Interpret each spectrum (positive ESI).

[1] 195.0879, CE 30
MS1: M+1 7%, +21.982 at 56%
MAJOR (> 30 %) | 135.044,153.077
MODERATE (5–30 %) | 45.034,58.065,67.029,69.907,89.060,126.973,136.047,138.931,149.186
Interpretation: Composition C8H11N4O2+; not identified further. Eluted at 4.7 min.
Fragment ions: 45.034 C2H5O+ | 58.065 C3H8N+ | 67.029 C3H3N2+ | 153.077 C6H9N4O+

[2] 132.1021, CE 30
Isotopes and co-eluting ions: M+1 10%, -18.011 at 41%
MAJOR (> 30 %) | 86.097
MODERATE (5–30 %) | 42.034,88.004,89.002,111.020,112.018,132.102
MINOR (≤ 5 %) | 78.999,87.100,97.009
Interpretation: Likely formula C6H13NO2 ([M+H]+, ion C6H14NO2+). Likely class: Carboxylic acids and derivatives. Eluted at 4.8 min.
Fragment ions: 42.034 C2H4N+ | 86.097 C5H12N+ | 132.102 C6H14NO2+ (precursor)
Structure candidates for C6H13NO2 [M+H]+, most likely first: Leucine, CC(C)CC(N)C(=O)O, p=13% | Isoleucine, CCC(C)C(N)C(=O)O, p=6% | Norleucine, CCCCC(N)C(=O)O, p=4% | something else, p=77%

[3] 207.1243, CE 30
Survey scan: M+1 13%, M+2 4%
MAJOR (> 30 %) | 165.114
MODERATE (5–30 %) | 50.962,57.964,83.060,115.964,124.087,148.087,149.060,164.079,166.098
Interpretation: Composition C10H15N4O+; not identified further. Eluted at 4.8 min.
Fragment ions: 83.060 C4H7N2+ | 124.087 C6H10N3+ | 148.087 C8H10N3+ | 165.114 C8H13N4+ | 166.098 C8H12N3O+

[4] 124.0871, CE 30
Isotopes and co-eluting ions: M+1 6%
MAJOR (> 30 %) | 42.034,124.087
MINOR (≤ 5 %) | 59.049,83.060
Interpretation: Likely formula C6H9N3 ([M+H]+, ion C6H10N3+). Eluted at 4.8 min.
Fragment ions: 42.034 C2H4N+ | 83.060 C4H7N2+ | 124.087 C6H10N3+ (precursor)
Structure candidates for C6H9N3 [M+H]+, most likely first: 2,4,6-trimethyl-1,3,5-triazine, Cc1nc(C)nc(C)n1, p=26% | 3,3'-Iminobispropanenitrile, N#CCCNCCC#N, p=10% | 2,5-dimethylpyrimidin-4-amine, Cc1ncc(C)c(N)n1, p=3% | something else, p=61%

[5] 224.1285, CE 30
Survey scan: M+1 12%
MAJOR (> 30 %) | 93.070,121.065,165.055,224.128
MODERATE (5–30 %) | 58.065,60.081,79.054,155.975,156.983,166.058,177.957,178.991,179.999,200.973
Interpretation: Composition C12H18NO3+; not identified further. Eluted at 4.8 min.
Fragment ions: 58.065 C3H8N+ | 60.081 C3H10N+ | 79.054 C6H7+ | 93.070 C7H9+ | 121.065 C8H9O+ | 165.055 C9H9O3+ | 224.128 C12H18NO3+ (precursor)

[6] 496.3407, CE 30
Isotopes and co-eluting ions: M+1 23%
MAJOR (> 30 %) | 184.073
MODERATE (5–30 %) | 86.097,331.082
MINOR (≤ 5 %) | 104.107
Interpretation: [M+H]+ of LPC 16:0, C24H50NO7P (rule-based lipid annotation). The spectrum gives chain length, not branching or attachment site. Eluted at 4.8 min.
Fragment ions: 86.097 C5H12N+ | 104.107 C5H14NO+ | 184.073 C5H15NO4P+

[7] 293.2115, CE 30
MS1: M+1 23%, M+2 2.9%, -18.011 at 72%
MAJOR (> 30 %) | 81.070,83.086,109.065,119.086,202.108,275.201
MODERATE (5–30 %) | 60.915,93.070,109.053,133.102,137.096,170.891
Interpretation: Composition C18H29O3+; not identified further. Eluted at 4.8 min.
Fragment ions: 81.070 C6H9+ | 83.086 C6H11+ | 93.070 C7H9+ | 109.065 C7H9O+ | 119.086 C9H11+ | 133.102 C10H13+ | 137.096 C9H13O+ | 275.201 C18H27O2+
Structure candidates for C18H28O3 [M+H]+, most likely first: FA 18:4+1O, CCC=CCC1C(=O)C=CC1CCCCCCCC(=O)O, p=26% | 12,13(S)-EOTrE, CCC=CCC1OC1=CC=CCCCCCCCC(=O)O, p=4% | 10-OPDA, CCC=CCC1C=CC(=O)C1CCCCCCCC(=O)O, p=4% | something else, p=66%

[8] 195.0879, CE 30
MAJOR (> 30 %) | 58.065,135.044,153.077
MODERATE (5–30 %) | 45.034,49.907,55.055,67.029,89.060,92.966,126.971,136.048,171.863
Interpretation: Composition C8H11N4O2+; not identified further. Eluted at 4.8 min.
Fragment ions: 45.034 C2H5O+ | 55.055 C4H7+ | 58.065 C3H8N+ | 67.029 C3H3N2+ | 153.077 C6H9N4O+

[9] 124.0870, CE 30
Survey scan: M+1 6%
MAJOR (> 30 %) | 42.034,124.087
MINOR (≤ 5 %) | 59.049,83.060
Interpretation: Composition C6H10N3+; not identified further. Eluted at 4.8 min.
Fragment ions: 42.034 C2H4N+ | 83.060 C4H7N2+ | 124.087 C6H10N3+ (precursor)

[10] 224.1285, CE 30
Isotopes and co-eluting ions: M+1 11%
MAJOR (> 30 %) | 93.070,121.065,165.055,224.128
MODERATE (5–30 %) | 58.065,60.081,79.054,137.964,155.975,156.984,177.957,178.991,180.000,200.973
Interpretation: Composition C12H18NO3+; not identified further. Eluted at 4.8 min.
Fragment ions: 58.065 C3H8N+ | 60.081 C3H10N+ | 79.054 C6H7+ | 93.070 C7H9+ | 121.065 C8H9O+ | 165.055 C9H9O3+ | 224.128 C12H18NO3+ (precursor)

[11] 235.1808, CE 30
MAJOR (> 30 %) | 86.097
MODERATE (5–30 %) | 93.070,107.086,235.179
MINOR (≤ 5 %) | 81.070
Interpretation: Likely formula C14H22N2O ([M+H]+, ion C14H23N2O+). Eluted at 4.9 min.
Fragment ions: 81.070 C6H9+ | 86.097 C5H12N+ | 93.070 C7H9+ | 107.086 C8H11+ | 235.179 C14H23N2O+ (precursor)

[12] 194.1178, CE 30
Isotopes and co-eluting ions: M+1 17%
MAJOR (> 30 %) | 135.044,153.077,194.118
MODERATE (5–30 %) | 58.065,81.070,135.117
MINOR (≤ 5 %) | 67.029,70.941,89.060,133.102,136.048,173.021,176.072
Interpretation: Composition C11H16NO2+; not identified further. Eluted at 4.9 min.
Fragment ions: 58.065 C3H8N+ | 81.070 C6H9+ | 133.102 C10H13+ | 135.044 C8H7O2+ | 135.117 C10H15+ | 194.118 C11H16NO2+ (precursor)
Structure candidates for C11H16NO2 [M]+, most likely first: (4-carboxyphenyl)methyl-trimethylazanium, C[N+](C)(C)Cc1ccc(C(=O)O)cc1, p=30% | something else, p=70%

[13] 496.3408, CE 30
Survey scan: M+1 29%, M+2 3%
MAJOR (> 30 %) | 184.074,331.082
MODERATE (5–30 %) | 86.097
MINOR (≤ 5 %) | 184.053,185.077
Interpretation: [M+H]+ of LPC 16:0, C24H50NO7P (rule-based lipid annotation). Eluted at 4.9 min.
Fragment ions: 86.097 C5H12N+ | 184.074 C5H15NO4P+

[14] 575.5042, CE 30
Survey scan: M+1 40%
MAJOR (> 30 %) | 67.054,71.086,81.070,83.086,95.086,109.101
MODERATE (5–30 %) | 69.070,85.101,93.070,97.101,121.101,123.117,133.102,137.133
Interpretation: Likely formula C37H68O5 ([M+H-H2O]+, ion C37H67O4+). Likely class: Glycerolipids. Eluted at 4.9 min.
Fragment ions: 67.054 C5H7+ | 69.070 C5H9+ | 71.086 C5H11+ | 81.070 C6H9+ | 83.086 C6H11+ | 85.101 C6H13+ | 93.070 C7H9+ | 95.086 C7H11+ | 97.101 C7H13+ | 109.101 C8H13+ | 121.101 C9H13+ | 123.117 C9H15+ | 133.102 C10H13+ | 137.133 C10H17+

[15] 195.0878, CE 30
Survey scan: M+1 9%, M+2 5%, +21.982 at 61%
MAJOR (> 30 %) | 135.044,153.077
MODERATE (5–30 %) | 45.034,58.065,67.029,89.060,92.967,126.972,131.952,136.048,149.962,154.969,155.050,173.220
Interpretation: Composition C8H11N4O2+; not identified further. Eluted at 4.9 min.
Fragment ions: 45.034 C2H5O+ | 58.065 C3H8N+ | 67.029 C3H3N2+ | 153.077 C6H9N4O+

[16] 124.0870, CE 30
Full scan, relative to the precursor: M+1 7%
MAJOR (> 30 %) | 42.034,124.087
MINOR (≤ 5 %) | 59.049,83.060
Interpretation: Likely formula C6H9N3 ([M+H]+, ion C6H10N3+). Eluted at 4.9 min.
Fragment ions: 42.034 C2H4N+ | 83.060 C4H7N2+ | 124.087 C6H10N3+ (precursor)
Structure candidates for C6H9N3 [M+H]+, most likely first: 2,4,6-trimethyl-1,3,5-triazine, Cc1nc(C)nc(C)n1, p=43% | 3,3'-Iminobispropanenitrile, N#CCCNCCC#N, p=10% | 2,5-dimethylpyrimidin-4-amine, Cc1ncc(C)c(N)n1, p=3% | something else, p=44%

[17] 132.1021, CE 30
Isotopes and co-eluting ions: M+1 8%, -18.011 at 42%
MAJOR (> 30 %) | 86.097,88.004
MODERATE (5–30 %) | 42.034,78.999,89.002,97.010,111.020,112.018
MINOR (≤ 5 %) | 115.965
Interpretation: Likely formula C6H13NO2 ([M+H]+, ion C6H14NO2+). Likely class: Carboxylic acids and derivatives. Eluted at 4.9 min.
Fragment ions: 42.034 C2H4N+ | 86.097 C5H12N+
Structure candidates for C6H13NO2 [M+H]+, most likely first: Leucine, CC(C)CC(N)C(=O)O, p=13% | Isoleucine, CCC(C)C(N)C(=O)O, p=6% | Norleucine, CCCCC(N)C(=O)O, p=4% | something else, p=77%

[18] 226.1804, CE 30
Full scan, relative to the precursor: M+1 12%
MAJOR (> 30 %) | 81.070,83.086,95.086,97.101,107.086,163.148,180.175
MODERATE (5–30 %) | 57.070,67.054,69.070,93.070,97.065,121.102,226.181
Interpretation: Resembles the [M+H-H2O]+ spectrum of FA 13:1;O2 (m/z 227.1642); the precursor differs by +HN -O. Ion formula C13H24NO2+. Most simply O replaced by NH (such as acid to amide), position undetermined. The link is tentative. Eluted at 4.9 min.
Fragment ions: 57.070 C4H9+ | 67.054 C5H7+ | 69.070 C5H9+ | 81.070 C6H9+ | 83.086 C6H11+ | 93.070 C7H9+ | 95.086 C7H11+ | 97.065 C6H9O+ | 97.101 C7H13+ | 107.086 C8H11+ | 121.102 C9H13+ | 163.148 C12H19+ | 180.175 C12H22N+ | 226.181 C13H24NO2+ (precursor)

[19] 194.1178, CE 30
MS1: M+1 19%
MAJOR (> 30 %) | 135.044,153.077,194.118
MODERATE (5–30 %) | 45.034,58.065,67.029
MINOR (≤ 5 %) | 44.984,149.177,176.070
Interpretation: Composition C11H16NO2+; not identified further. Eluted at 4.9 min.
Fragment ions: 45.034 C2H5O+ | 58.065 C3H8N+ | 135.044 C8H7O2+ | 194.118 C11H16NO2+ (precursor)
Structure candidates for C11H15NO2 [M+H]+, most likely first: 1,3-Benzodioxolylbutanamine, CCC(N)Cc1ccc2c(c1)OCO2, p=20% | something else, p=80%

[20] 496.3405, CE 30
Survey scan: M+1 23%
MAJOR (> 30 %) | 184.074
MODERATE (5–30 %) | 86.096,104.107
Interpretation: LPC 16:0, C24H50NO7P, [M+H]+; lysophosphatidylcholine by its class-specific fragments. The spectrum gives chain length, not branching or attachment site. Eluted at 5.0 min.
Fragment ions: 86.096 C5H12N+ | 104.107 C5H14NO+ | 184.074 C5H15NO4P+

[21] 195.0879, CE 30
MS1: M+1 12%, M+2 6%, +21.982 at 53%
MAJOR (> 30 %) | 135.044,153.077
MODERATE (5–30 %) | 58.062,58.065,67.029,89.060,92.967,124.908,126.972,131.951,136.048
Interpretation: Composition C8H11N4O2+; not identified further. Eluted at 5.0 min.
Fragment ions: 58.065 C3H8N+ | 67.029 C3H3N2+ | 153.077 C6H9N4O+

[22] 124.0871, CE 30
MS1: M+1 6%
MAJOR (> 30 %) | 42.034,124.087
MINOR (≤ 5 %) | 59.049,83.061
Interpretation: Composition C6H10N3+; not identified further. Eluted at 5.0 min.
Fragment ions: 42.034 C2H4N+ | 83.061 C4H7N2+ | 124.087 C6H10N3+ (precursor)

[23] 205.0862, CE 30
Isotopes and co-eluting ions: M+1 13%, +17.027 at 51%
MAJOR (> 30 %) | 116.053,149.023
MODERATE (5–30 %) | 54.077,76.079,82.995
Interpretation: Composition C12H13O3+; not identified further. Eluted at 5.0 min.
Fragment ions: 149.023 C8H5O3+
Structure candidates for C12H14O4 [M+H-H2O]+, most likely first: Monobutyl phthalate, CCCCOC(=O)c1ccccc1C(=O)O, p=11% | something else, p=89%

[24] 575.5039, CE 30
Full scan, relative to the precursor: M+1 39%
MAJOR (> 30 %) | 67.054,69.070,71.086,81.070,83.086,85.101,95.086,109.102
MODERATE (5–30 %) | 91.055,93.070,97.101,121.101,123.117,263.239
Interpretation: Likely formula C37H68O5 ([M+H-H2O]+, ion C37H67O4+). Likely class: Glycerolipids. Eluted at 5.0 min.
Fragment ions: 67.054 C5H7+ | 69.070 C5H9+ | 71.086 C5H11+ | 81.070 C6H9+ | 83.086 C6H11+ | 85.101 C6H13+ | 91.055 C7H7+ | 93.070 C7H9+ | 95.086 C7H11+ | 97.101 C7H13+ | 109.102 C8H13+ | 121.101 C9H13+ | 123.117 C9H15+

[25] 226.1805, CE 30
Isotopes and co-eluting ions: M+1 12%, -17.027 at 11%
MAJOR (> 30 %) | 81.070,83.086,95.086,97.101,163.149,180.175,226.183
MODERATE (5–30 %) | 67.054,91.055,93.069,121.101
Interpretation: Composition C13H24NO2+; not identified further. Eluted at 5.0 min.
Fragment ions: 67.054 C5H7+ | 81.070 C6H9+ | 83.086 C6H11+ | 91.055 C7H7+ | 93.069 C7H9+ | 95.086 C7H11+ | 97.101 C7H13+ | 121.101 C9H13+ | 163.149 C12H19+ | 180.175 C12H22N+ | 226.183 C13H24NO2+ (precursor)

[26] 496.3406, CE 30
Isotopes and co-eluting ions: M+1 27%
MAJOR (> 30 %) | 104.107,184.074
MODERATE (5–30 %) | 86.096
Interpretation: LPC 16:0, C24H50NO7P, [M+H]+; lysophosphatidylcholine by its class-specific fragments. Eluted at 5.0 min.
Fragment ions: 86.096 C5H12N+ | 104.107 C5H14NO+ | 184.074 C5H15NO4P+

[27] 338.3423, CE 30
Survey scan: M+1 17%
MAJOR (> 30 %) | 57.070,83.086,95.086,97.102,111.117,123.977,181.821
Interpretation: Composition C22H44NO+; not identified further. Eluted at 5.0 min.
Fragment ions: 57.070 C4H9+ | 83.086 C6H11+ | 95.086 C7H11+ | 97.102 C7H13+ | 111.117 C8H15+

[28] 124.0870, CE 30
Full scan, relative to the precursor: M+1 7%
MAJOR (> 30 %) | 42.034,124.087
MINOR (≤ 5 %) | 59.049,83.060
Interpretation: Composition C6H10N3+; not identified further. Eluted at 5.0 min.
Fragment ions: 42.034 C2H4N+ | 83.060 C4H7N2+ | 124.087 C6H10N3+ (precursor)

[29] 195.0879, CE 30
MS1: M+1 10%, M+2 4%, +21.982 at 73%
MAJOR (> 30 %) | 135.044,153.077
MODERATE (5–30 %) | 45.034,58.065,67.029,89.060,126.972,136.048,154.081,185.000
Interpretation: Composition C8H11N4O2+; not identified further. Eluted at 5.0 min.
Fragment ions: 45.034 C2H5O+ | 58.065 C3H8N+ | 67.029 C3H3N2+ | 153.077 C6H9N4O+

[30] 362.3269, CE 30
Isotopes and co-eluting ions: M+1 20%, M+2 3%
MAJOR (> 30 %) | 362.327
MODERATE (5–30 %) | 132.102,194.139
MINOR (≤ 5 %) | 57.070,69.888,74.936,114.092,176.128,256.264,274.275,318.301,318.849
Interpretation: Likely formula C20H44NO4 ([M]+, ion C20H44NO4+). Likely class: Organooxygen compounds. Eluted at 5.1 min.
Fragment ions: 57.070 C4H9+ | 114.092 C6H12NO+ | 132.102 C6H14NO2+ | 176.128 C8H18NO3+ | 194.139 C8H20NO4+ | 256.264 C16H34NO+ | 318.301 C18H40NO3+ | 362.327 C20H44NO4+ (precursor)
Structure candidates for C20H44NO4 [M]+, most likely first: CCCCCCCCCCCC[N+](CCO)(CCO)CCOCCO (in silico), p=19% | something else, p=81%

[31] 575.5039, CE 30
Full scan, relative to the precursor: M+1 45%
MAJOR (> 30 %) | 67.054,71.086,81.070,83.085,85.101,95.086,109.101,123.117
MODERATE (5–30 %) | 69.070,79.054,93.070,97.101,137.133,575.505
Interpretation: Composition C37H67O4+; not identified further. Likely class: Glycerolipids. Eluted at 5.1 min.
Fragment ions: 67.054 C5H7+ | 69.070 C5H9+ | 71.086 C5H11+ | 79.054 C6H7+ | 81.070 C6H9+ | 83.085 C6H11+ | 85.101 C6H13+ | 93.070 C7H9+ | 95.086 C7H11+ | 97.101 C7H13+ | 109.101 C8H13+ | 123.117 C9H15+ | 137.133 C10H17+ | 575.505 C37H67O4+ (precursor)

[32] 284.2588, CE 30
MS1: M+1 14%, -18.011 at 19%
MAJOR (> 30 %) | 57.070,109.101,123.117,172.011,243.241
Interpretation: Composition C17H34NO2+; not identified further. Eluted at 5.1 min.
Fragment ions: 57.070 C4H9+ | 109.101 C8H13+ | 123.117 C9H15+
Structure candidates for C17H30O2 [M+NH4]+, most likely first: CCC(O)(C=CCO)CCC1C(C)=CCCC1(C)C, p=14% | something else, p=86%

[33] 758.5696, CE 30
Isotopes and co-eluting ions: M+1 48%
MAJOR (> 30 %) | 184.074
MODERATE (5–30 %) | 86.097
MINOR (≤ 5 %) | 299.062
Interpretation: Fragments are those of a phosphatidylcholine. Mass fits PC 34:2, C42H80NO8P, as [M+H]+. Sum composition; the individual chains are not resolved. Eluted at 5.1 min.
Fragment ions: 86.097 C5H12N+ | 184.074 C5H15NO4P+

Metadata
Acquired on: Thermo Orbitrap Exploris 120
Sample: treatment: thermophilic isolate inoculated, 55 C for 48 hours; method: positive ion mode; group: thermophile; material: sterilized milk culture; strain: isolate CR2; chromatography: Reversed phase; ACQUITY UPLC HSS T3 (150 x 2.1mm,1.8um)
Project: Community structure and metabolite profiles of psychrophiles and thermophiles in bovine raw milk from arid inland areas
